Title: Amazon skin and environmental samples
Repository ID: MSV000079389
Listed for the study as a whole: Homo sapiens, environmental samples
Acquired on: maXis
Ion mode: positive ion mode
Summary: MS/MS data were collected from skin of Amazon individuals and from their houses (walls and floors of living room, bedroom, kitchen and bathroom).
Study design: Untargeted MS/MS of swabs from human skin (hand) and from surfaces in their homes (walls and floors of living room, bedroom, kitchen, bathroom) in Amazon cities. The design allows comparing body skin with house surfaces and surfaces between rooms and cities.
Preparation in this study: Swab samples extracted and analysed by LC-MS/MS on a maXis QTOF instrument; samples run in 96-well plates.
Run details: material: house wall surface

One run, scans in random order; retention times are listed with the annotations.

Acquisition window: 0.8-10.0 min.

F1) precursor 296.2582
[279.232,1.00] C18H31O2+ (loss of NH3)
[296.258,0.91] precursor
[277.216,0.47]
[139.110,0.26]
[127.110,0.25]
[261.220,0.21] C18H29O+ (loss of H2O + NH3)
[163.148,0.20] C12H19+ (loss of C6H15NO2)
[109.102,0.20] C8H13+ (loss of C10H21NO2)
[183.138,0.20] C11H19O2+ (loss of C7H15N)
[255.231,0.17] C16H31O2+ (loss of C2H3N)
[278.217,0.16]
[169.123,0.15] C10H17O2+ (loss of C8H17N)
[123.117,0.13] C9H15+ (loss of C9H19NO2)
[97.102,0.13] C7H13+ (loss of C11H21NO2)
[181.128,0.13]
[137.134,0.12]
[233.226,0.12] C17H29+ (loss of CH5NO2)
[189.106,0.12]
[198.185,0.11] C12H24NO+ (loss of C6H10O)
[280.233,0.11]
[81.068,0.11]
[95.085,0.11] C7H11+
F2) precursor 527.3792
[133.086,1.00] C6H13O3+
[527.378,0.85] precursor
[177.113,0.55] C8H17O4+
[89.060,0.47] C4H9O2+
[201.185,0.40] C12H25O2+
[245.212,0.30] C14H29O3+
[221.139,0.27] C10H21O5+
[415.254,0.20] C18H39O10+ (loss of C8H16)
[157.157,0.19]
[265.165,0.12] C12H25O6+
[439.325,0.11] C22H47O8+ (loss of C4H8O2)
[289.234,0.10]
[113.133,0.09] C8H17+
[161.118,0.09] C8H17O3+
[134.088,0.09]
[202.189,0.08]
[416.257,0.07]
[246.212,0.07]
[283.168,0.06] C19H23O2+
[135.092,0.06]
[230.247,0.06]
[395.299,0.06] C20H43O7+ (loss of C6H12O3)
F3) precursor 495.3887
[495.388,1.00]
[133.086,0.58] C6H13O3+
[89.059,0.51] C4H9O2+
[177.112,0.43] C8H17O4+
[327.200,0.38] C14H31O8+ (loss of C12H24)
[257.250,0.28]
[301.270,0.22]
[213.219,0.18]
[221.138,0.16] C10H21O5+
[479.372,0.13]
[117.091,0.13] C6H13O2+
[328.203,0.13]
[475.368,0.13]
[167.143,0.11] C11H19O+
[134.091,0.10]
[283.174,0.09] C12H27O7+
[451.362,0.09] C24H51O7+ (loss of C2H4O)
[87.044,0.09] C4H7O2+
[265.164,0.08] C12H25O6+
[85.101,0.08] C6H13+
[99.114,0.08]
[178.112,0.08]
F4) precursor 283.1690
[107.049,1.00] C7H7O+ (loss of C12H16O)
[283.167,0.38] precursor
[149.024,0.32]
[189.127,0.26] C13H17O+ (loss of C6H6O)
[249.149,0.15]
[95.085,0.14] C7H11+ (loss of C12H12O2)
[265.140,0.14]
[147.085,0.13]
[133.065,0.11] C9H9O+ (loss of C10H14O)
[281.204,0.11]
[133.101,0.10] C10H13+ (loss of C9H10O2)
[247.130,0.10]
[83.088,0.09]
[154.091,0.09]
[171.134,0.09]
[111.079,0.09]
[193.063,0.09]
[223.131,0.08]
[96.091,0.08]
[186.129,0.08]
[108.052,0.08]
[206.187,0.08]
F5) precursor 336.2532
[336.254,1.00] precursor
[224.128,0.66] C12H18NO3+ (loss of C8H16)
[225.133,0.16]
[195.088,0.06]
[194.085,0.04]
[151.099,0.04]
[151.151,0.04]
[321.325,0.04]
[233.155,0.03] C15H21O2+ (loss of C5H13NO)
[109.105,0.03]
[97.015,0.03]
[224.944,0.03]
[310.322,0.03]
[85.103,0.03]
[81.070,0.03] C6H9+
[208.032,0.03]
[279.161,0.03]
[149.069,0.03]
[177.165,0.03] C13H21+ (loss of C7H13NO3)
[275.160,0.03]
[203.189,0.03]
[321.298,0.03]
F6) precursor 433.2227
[307.170,1.00] C21H23O2+ (loss of C3H10O5)
[361.180,0.45] C24H25O3+ (loss of H8O4)
[107.050,0.40] C7H7O+
[187.112,0.37] C13H15O+
[349.183,0.30]
[431.259,0.22]
[173.094,0.20]
[131.050,0.20] C9H7O+
[308.173,0.20]
[433.220,0.16] precursor
[123.116,0.15] C9H15+
[173.060,0.14] C11H9O2+
[159.079,0.14]
[415.199,0.13]
[147.081,0.12] C10H11O+
[203.070,0.12] C12H11O3+
[133.051,0.12]
[171.081,0.12] C12H11O+
[147.120,0.11]
[213.128,0.11] C15H17O+
[133.065,0.11] C9H9O+
[108.053,0.10]
F7) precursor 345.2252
[129.055,1.00] C6H9O3+
[199.169,0.84] C12H23O2+ (loss of C6H10O4)
[327.217,0.76] C18H31O5+ (loss of H2O)
[111.044,0.69] C6H7O2+
[101.060,0.55] C5H9O2+
[328.222,0.43]
[309.206,0.22] C18H29O4+ (loss of 2 H2O)
[163.148,0.20] C12H19+ (loss of C6H14O6)
[181.160,0.18] C12H21O+ (loss of C6H12O5)
[130.059,0.16]
[93.071,0.15] C7H9+
[147.065,0.14] C6H11O4+ (loss of C12H22O2)
[123.117,0.13] C9H15+
[135.115,0.12]
[200.175,0.12]
[121.102,0.11] C9H13+
[107.085,0.10] C8H11+
[97.062,0.09]
[171.100,0.09]
[109.102,0.09]
[83.050,0.08]
[97.100,0.08] C7H13+
F8) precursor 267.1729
[98.985,1.00] H4O4P+ (loss of C12H24)
[155.048,0.24] C4H12O4P+ (loss of C8H16)
[211.109,0.13] C8H20O4P+ (loss of C4H8)
F9) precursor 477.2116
[297.150,1.00] C19H21O3+ (loss of C6H12O6)
[279.138,0.98] C19H19O2+ (loss of C6H14O7)
[107.049,0.25] C7H7O+
[298.152,0.20]
[281.153,0.19] C19H21O2+ (loss of C6H12O7)
[237.092,0.19] C16H13O2+
[251.103,0.18]
[280.144,0.17]
[211.076,0.15] C14H11O2+
[223.074,0.13] C15H11O2+
[299.160,0.12]
[215.128,0.12] C11H19O4+
[133.064,0.12] C9H9O+
[313.148,0.11] C12H25O9+ (loss of C13H8)
[331.154,0.10] C19H23O5+ (loss of C6H10O4)
[261.127,0.09] C19H17O+
[282.157,0.09]
[187.111,0.09] C13H15O+
[225.089,0.08]
[315.156,0.08]
[199.074,0.08]
[291.121,0.07] C16H19O5+ (loss of C9H14O4)
F10) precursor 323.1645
[323.164,1.00] precursor
[176.083,0.42] C11H12O2+•
[151.076,0.17] C9H11O2+ (loss of C12H12O)
[177.089,0.17]
[107.049,0.15] C7H7O+
[133.064,0.14] C9H9O+ (loss of C12H14O2)
[281.117,0.08] C18H17O3+ (loss of C3H6)
[282.122,0.07]
[161.060,0.06] C10H9O2+ (loss of C11H14O)
[269.121,0.06]
[185.094,0.06]
[259.166,0.06]
[175.076,0.06] C11H11O2+ (loss of C10H12O)
[161.129,0.06]
[147.082,0.06]
[241.085,0.06] C15H13O3+ (loss of C6H10)
[230.131,0.05] C15H18O2+•
[173.095,0.05] C12H13O+ (loss of C9H10O2)
[321.202,0.05]
[202.095,0.05]
[243.101,0.04] C15H15O3+ (loss of C6H8)
[229.125,0.04]
F11) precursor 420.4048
[403.379,1.00] C24H51O4+ (loss of NH3)
[151.097,0.43] C6H15O4+
[404.380,0.23]
[89.060,0.14]
[127.147,0.12]
[133.086,0.08]
[146.984,0.07]
[341.346,0.06]
[152.100,0.06]
[321.141,0.05]
[191.180,0.05] C14H23+
[171.137,0.05] C10H19O2+
[202.108,0.05]
[149.024,0.04]
[167.036,0.04]
[134.088,0.04]
[217.156,0.04]
[159.118,0.04]
[177.112,0.04]
[342.346,0.04]
[402.404,0.04]
[103.039,0.03]
F12) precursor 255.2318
[237.222,1.00] C16H29O+ (loss of H2O)
[219.212,0.73]
[255.233,0.65] precursor
[149.132,0.41]
[125.096,0.36] C8H13O+ (loss of C8H18O)
[97.065,0.32] C6H9O+ (loss of C10H22O)
[97.100,0.30]
[135.117,0.29] C10H15+ (loss of C6H16O2)
[167.143,0.28] C11H19O+ (loss of C5H12O)
[185.154,0.26] C11H21O2+ (loss of C5H10)
[93.071,0.23]
[123.117,0.23] C9H15+ (loss of C7H16O2)
[95.087,0.22]
[139.112,0.21] C9H15O+ (loss of C7H16O)
[109.101,0.21] C8H13+ (loss of C8H18O2)
[121.102,0.21] C9H13+ (loss of C7H18O2)
[107.085,0.21] C8H11+ (loss of C8H20O2)
[141.128,0.20] C9H17O+ (loss of C7H14O)
[153.127,0.18] C10H17O+ (loss of C6H14O)
[181.161,0.18]
[195.211,0.17] C14H27+ (loss of C2H4O2)
[123.078,0.15]
F13) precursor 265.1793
[195.102,1.00] C11H15O3+ (loss of C5H10)
[265.180,0.51] precursor
[247.168,0.11] C16H23O2+ (loss of H2O)
[139.039,0.10] C7H7O3+ (loss of C9H18)
[249.152,0.09]
[99.082,0.09]
[209.116,0.08] C12H17O3+ (loss of C4H8)
[149.093,0.08]
[221.191,0.08] C15H25O+ (loss of CO2)
[125.023,0.08] C6H5O3+ (loss of C10H20)
[249.178,0.08]
[196.103,0.06]
[167.111,0.06]
[155.106,0.06] C9H15O2+ (loss of C7H10O)
[211.100,0.05]
[175.136,0.05]
[135.122,0.05]
[191.135,0.05]
[229.205,0.05]
[123.081,0.05] C8H11O+ (loss of C8H14O2)
[133.104,0.05]
[205.163,0.05]
F14) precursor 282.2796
[282.280,1.00] precursor
[265.254,0.18] C18H33O+ (loss of NH3)
[247.241,0.09] C18H31+ (loss of H2O + NH3)
[111.116,0.07] C8H15+ (loss of C10H21NO)
[97.101,0.07] C7H13+ (loss of C11H23NO)
[149.135,0.05]
[128.107,0.05] C7H14NO+ (loss of C11H22)
[135.116,0.05] C10H15+ (loss of C8H21NO)
[121.102,0.04] C9H13+ (loss of C9H23NO)
[109.101,0.04] C8H13+ (loss of C10H23NO)
[95.085,0.04] C7H11+ (loss of C11H25NO)
[97.065,0.04] C6H9O+ (loss of C12H27N)
[114.091,0.03] C6H12NO+ (loss of C12H24)
[125.097,0.03] C8H13O+ (loss of C10H23N)
[100.076,0.03] C5H10NO+ (loss of C13H26)
[266.258,0.03]
[142.122,0.03] C8H16NO+ (loss of C10H20)
[163.150,0.02]
[111.081,0.02] C7H11O+ (loss of C11H25N)
[139.112,0.02] C9H15O+ (loss of C9H21N)
[123.115,0.02]
[248.243,0.02]
F15) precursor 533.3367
[98.984,1.00] H4O4P+
[267.172,0.97] C12H28O4P+
[211.110,0.61] C8H20O4P+
[155.047,0.31] C4H12O4P+
[268.174,0.12]
[253.218,0.07] C16H29O2+
[531.355,0.06]
[212.111,0.05]
[230.126,0.04]
[446.321,0.04]
[107.086,0.04]
[265.142,0.04]
[531.299,0.03]
[497.302,0.03]
[513.308,0.03]
[156.055,0.03]
[293.214,0.03]
F16) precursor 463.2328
[283.168,1.00] C19H23O2+ (loss of C6H12O6)
[307.170,0.89]
[349.181,0.78] C23H25O3+ (loss of C2H10O5)
[107.049,0.60] C7H7O+
[373.179,0.50] C25H25O3+ (loss of H10O5)
[284.171,0.41]
[281.156,0.34]
[173.061,0.30] C11H9O2+
[131.048,0.28] C9H7O+
[463.236,0.27] precursor
[391.185,0.26]
[308.173,0.25]
[409.198,0.24] C25H29O5+ (loss of 3 H2O)
[133.067,0.24]
[187.112,0.24] C13H15O+
[331.171,0.22] C23H23O2+ (loss of C2H12O6)
[350.179,0.20]
[282.156,0.17]
[145.067,0.17]
[189.128,0.17] C13H17O+
[213.127,0.17] C15H17O+
[461.262,0.17]
F17) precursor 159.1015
[141.091,1.00] C8H13O2+ (loss of H2O)
[142.096,0.24]
[159.100,0.22] precursor
[141.960,0.21]
[97.066,0.15] C6H9O+ (loss of C2H6O2)
[98.073,0.15]
[99.045,0.14] C5H7O2+ (loss of C3H8O)
[90.026,0.13]
[105.068,0.12]
[97.975,0.11]
[143.108,0.11]
[148.041,0.10]
[95.086,0.10] C7H11+ (loss of CH2O2 + H2O)
[81.069,0.10]
[100.085,0.10]
[79.018,0.09] C5H3O+ (loss of C3H12O2)
[96.085,0.09]
[115.037,0.09]
[113.057,0.09]
[143.071,0.09] C7H11O3+ (loss of CH4)
[114.090,0.08]
[98.983,0.08]
F18) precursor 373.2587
[227.201,1.00] C14H27O2+ (loss of C6H10O4)
[129.054,0.44] C6H9O3+
[355.247,0.39] C20H35O5+ (loss of H2O)
[111.044,0.35] C6H7O2+
[101.059,0.33] C5H9O2+
[191.181,0.30]
[209.189,0.28] C14H25O+ (loss of C6H12O5)
[147.066,0.20] C6H11O4+
[337.234,0.16]
[228.204,0.14]
[130.058,0.11]
[97.101,0.11] C7H13+
[109.100,0.11] C8H13+
[133.101,0.09] C10H13+
[135.116,0.08]
[373.263,0.07]
[149.131,0.07]
[139.108,0.07]
[140.108,0.07]
[136.121,0.06]
[95.087,0.06] C7H11+
[125.096,0.06] C8H13O+
F19) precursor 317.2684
[299.257,1.00] C18H35O3+ (loss of H2O)
[281.250,0.51]
[263.236,0.47] C18H31O+ (loss of 3 H2O)
[245.225,0.39] C18H29+ (loss of H8O4)
[95.085,0.31] C7H11+
[109.101,0.21] C8H13+
[300.261,0.18]
[165.163,0.18] C12H21+ (loss of C6H16O4)
[141.127,0.17] C9H17O+ (loss of C9H20O3)
[83.087,0.16]
[97.102,0.16] C7H13+
[253.251,0.16] C17H33O+ (loss of CH2O2 + H2O)
[165.127,0.15] C11H17O+ (loss of C7H20O3)
[173.120,0.15]
[125.133,0.14] C9H17+ (loss of C9H20O4)
[264.238,0.12]
[151.115,0.12]
[187.133,0.11] C10H19O3+ (loss of C8H18O)
[135.117,0.11] C10H15+ (loss of C8H22O4)
[111.117,0.11] C8H15+
[112.121,0.11]
[161.134,0.11]
F20) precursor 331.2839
[313.275,1.00] C19H37O3+ (loss of H2O)
[239.237,0.82] C16H31O+ (loss of C3H8O3)
[109.101,0.47] C8H13+
[240.237,0.35]
[95.085,0.33] C7H11+
[314.277,0.25]
[221.224,0.23]
[81.070,0.21] C6H9+
[125.131,0.20]
[99.117,0.20] C7H15+
[123.116,0.17] C9H15+
[83.084,0.17]
[329.189,0.16]
[329.238,0.15]
[139.148,0.15] C10H19+ (loss of C9H20O4)
[145.105,0.14]
[163.149,0.13] C12H19+ (loss of C7H20O4)
[257.250,0.12]
[156.102,0.12]
[211.169,0.12]
[211.239,0.11]
[331.281,0.11] precursor
F21) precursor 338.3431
[338.344,1.00] precursor
[321.316,0.15] C22H41O+ (loss of NH3)
[303.306,0.10] C22H39+ (loss of H2O + NH3)
[114.091,0.06] C6H12NO+
[97.101,0.05] C7H13+
[111.116,0.05] C8H15+
[135.117,0.05] C10H15+
[95.086,0.04] C7H11+
[170.156,0.04]
[100.075,0.04] C5H10NO+
[142.123,0.04] C8H16NO+ (loss of C14H28)
[123.117,0.03] C9H15+
[109.101,0.03] C8H13+
[149.133,0.03] C11H17+ (loss of C11H27NO)
[121.101,0.03] C9H13+
[226.218,0.03] C14H28NO+ (loss of C8H16)
[163.148,0.03] C12H19+ (loss of C10H25NO)
[322.319,0.03]
[212.204,0.03]
[83.085,0.02] C6H11+
[156.139,0.02] C9H18NO+ (loss of C13H26)
[97.066,0.02] C6H9O+
F22) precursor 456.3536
[439.327,1.00] C22H47O8+ (loss of NH3)
[456.353,0.65] precursor
[133.087,0.29] C6H13O3+
[440.333,0.21]
[177.113,0.13] C8H17O4+
[89.059,0.11] C4H9O2+
[245.211,0.09] C14H29O3+
[327.201,0.09] C14H31O8+ (loss of C8H19N)
[201.185,0.07] C12H25O2+
[221.140,0.06]
[157.159,0.06] C10H21O+
[117.092,0.05]
[202.187,0.04]
[396.301,0.04]
[395.303,0.04]
[441.330,0.04]
[328.200,0.03]
F23) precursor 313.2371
[295.227,1.00] C18H31O3+ (loss of H2O)
[277.216,0.41] C18H29O2+ (loss of 2 H2O)
[296.231,0.39]
[313.240,0.18] precursor
[139.112,0.17] C9H15O+ (loss of C9H18O3)
[279.231,0.16]
[113.095,0.15]
[165.128,0.13] C11H17O+ (loss of C7H16O3)
[141.129,0.12]
[185.118,0.11] C10H17O3+ (loss of C8H16O)
[147.113,0.11]
[95.085,0.11] C7H11+
[183.138,0.11] C11H19O2+ (loss of C7H14O2)
[127.114,0.09]
[203.127,0.09] C10H19O4+ (loss of C8H14)
[149.133,0.09] C11H17+ (loss of C7H16O4)
[167.107,0.09] C10H15O2+ (loss of C8H18O2)
[311.221,0.09]
[297.239,0.08]
[293.205,0.08]
[278.216,0.08]
[91.053,0.07] C7H7+
F24) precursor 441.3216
[315.180,1.00] C16H27O6+ (loss of C9H18)
[441.320,0.40] precursor
[133.086,0.25]
[316.187,0.20]
[165.091,0.16] C10H13O2+
[291.231,0.15] C19H31O2+ (loss of C6H14O4)
[121.065,0.14] C8H9O+
[89.060,0.12]
[247.207,0.08] C17H27O+ (loss of C8H18O5)
[209.116,0.07] C12H17O3+
[93.070,0.06] C7H9+
[425.336,0.06]
[423.330,0.05]
[177.113,0.05]
[424.335,0.05]
[122.067,0.05]
[134.088,0.04]
[271.158,0.04]
[317.183,0.04]
[227.133,0.03]
[121.103,0.03]
[163.110,0.03]

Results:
F1 (296.2582): Composition C18H34NO2+; not identified further. Confidence 1.00. Observed at 368 s.
F2 (527.3792): Ion C26H55O10+, likely [M+H]+ of C26H54O10; structure open. Likely class: Organooxygen compounds. Observed at 333 s.
Ranked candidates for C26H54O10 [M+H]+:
CCCCCCCCOCCOCCOCCOCCOCCOCCOCCOCCOCCO (0.16)
not listed (0.84)
F3 (495.3887): Ion C26H55O8+, likely [M+H]+ of C26H54O8; structure open. Likely class: Organooxygen compounds. Observed at 416 s.
Ranked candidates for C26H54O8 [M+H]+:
Dodecylheptaglycol, CCCCCCCCCCCCOCCOCCOCCOCCOCCOCCOCCO (0.48)
not listed (0.52)
F4 (283.1690): Composition C19H23O2+; not identified further. Confidence 0.90. Observed at 280 s.
Ranked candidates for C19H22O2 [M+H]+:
4-[1-(4-hydroxyphenyl)-3-methylcyclohexyl]phenol, CC1CCCC(c2ccc(O)cc2)(c2ccc(O)cc2)C1 (0.15)
4-[1-(4-hydroxyphenyl)-4-methylcyclohexyl]phenol, CC1CCC(c2ccc(O)cc2)(c2ccc(O)cc2)CC1 (0.06)
not listed (0.79)
F5 (336.2532): Composition C20H34NO3+; not identified further. Confidence 0.96. Observed at 455 s.
F6 (433.2227): Ion C24H33O7+, likely [M+H]+ of C24H32O7; structure open. Confidence 0.93. Observed at 228 s.
F7 (345.2252): Ion C18H33O6+, likely [M+H]+ of C18H32O6; structure open. Confidence 0.94. Observed at 325 s.
Ranked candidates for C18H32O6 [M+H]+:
O=C(O)CCCCCCCCCCCOC(=O)CCCCC(=O)O (in silico) (0.12)
not listed (0.88)
F8 (267.1729): C12H27O4P, seen as [M+H]+; assigned to Tributyl phosphate, CCCCOP(=O)(OCCCC)OCCCC. Confidence 0.92. Observed at 365 s.
Ranked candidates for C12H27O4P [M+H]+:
Tributyl phosphate, CCCCOP(=O)(OCCCC)OCCCC (0.92)
not listed (0.08)
F9 (477.2116): Ion C25H33O9+, likely [M+H]+ of C25H32O9; structure open. Observed at 207 s.
F10 (323.1645): Composition C21H23O3+; not identified further. Observed at 334 s.
F11 (420.4048): Ion C24H54NO4+, likely [M+NH4]+ of C24H50O4; structure open. Confidence 0.94. Observed at 538 s.
Ranked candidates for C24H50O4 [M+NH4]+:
2-[2-(2-octadecoxyethoxy)ethoxy]ethanol, CCCCCCCCCCCCCCCCCCOCCOCCOCCO (0.50)
CC(C)CCCCCCCCCCCCCCCOCCOCCOCCO (in silico) (0.03)
not listed (0.47)
F12 (255.2318): Ion C16H31O2+, likely [M+H]+ of C16H30O2; structure open. Observed at 360 s.
F13 (265.1793): Composition C16H25O3+; not identified further. Observed at 352 s.
F14 (282.2796): Composition C18H36NO+; not identified further. Observed at 450 s.
F15 (533.3367): Composition C24H55O8P2+; not identified further. Confidence 0.93. Observed at 363 s.
F16 (463.2328): Ion C25H35O8+, likely [M+H]+ of C25H34O8; structure open. Observed at 234 s.
Ranked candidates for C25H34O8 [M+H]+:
OCC1OC(OC(CCCCc2ccc(O)cc2)CCc2ccc(O)cc2)C(O)C(O)C1O (0.10)
not listed (0.90)
F17 (159.1015): Composition C8H15O3+; not identified further. Observed at 92 s.
F18 (373.2587): Ion C20H37O6+, likely [M+H]+ of C20H36O6; structure open. Confidence 0.94. Observed at 361 s.
F19 (317.2684): Ion C18H37O4+, likely [M+H]+ of C18H36O4; structure open. Observed at 354 s.
Ranked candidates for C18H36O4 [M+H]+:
9,10-Dihydroxystearic acid, CCCCCCCCC(O)C(O)CCCCCCCC(=O)O (0.16)
9,18-dihydroxyoctadecanoic acid, O=C(O)CCCCCCCC(O)CCCCCCCCCO (0.06)
2,12-dihydroxyoctadecanoic acid, CCCCCCC(O)CCCCCCCCCC(O)C(=O)O (0.04)
2,10-dihydroxyoctadecanoic acid, CCCCCCCCC(O)CCCCCCCC(O)C(=O)O (0.03)
10,11-dihydroxy stearic acid, CCCCCCCC(O)C(O)CCCCCCCCC(=O)O (0.03)
not listed (0.68)
F20 (331.2839): Composition C19H39O4+; not identified further. Confidence 0.99. Observed at 450 s.
F21 (338.3431): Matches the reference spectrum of FA 22:1 amide: C22H43NO, ion [M+H]+. Observed at 524 s.
F22 (456.3536): Ion C22H50NO8+, likely [M+NH4]+ of C22H46O8; structure open. Likely class: Organooxygen compounds. Observed at 332 s.
Ranked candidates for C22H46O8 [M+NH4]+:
CCCCCCCCOCCOCCOCCOCCOCCOCCOCCO (0.27)
CCCCC(CC)COCCOCCOCCOCCOCCOCCOCCO (0.03)
not listed (0.70)
F23 (313.2371): Composition C18H33O4+; not identified further. Observed at 349 s.
F24 (441.3216): Ion C25H45O6+, likely [M+H]+ of C25H44O6; structure open. Confidence 0.91. Observed at 408 s.
Ranked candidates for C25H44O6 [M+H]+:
CCCCCCC(C)(C)c1ccc(OCCOCCOCCOCCOCCO)cc1 (0.23)
CCCCCCCCCc1ccc(OCCOCCOCCOCCOCCO)cc1 (0.22)
not listed (0.55)
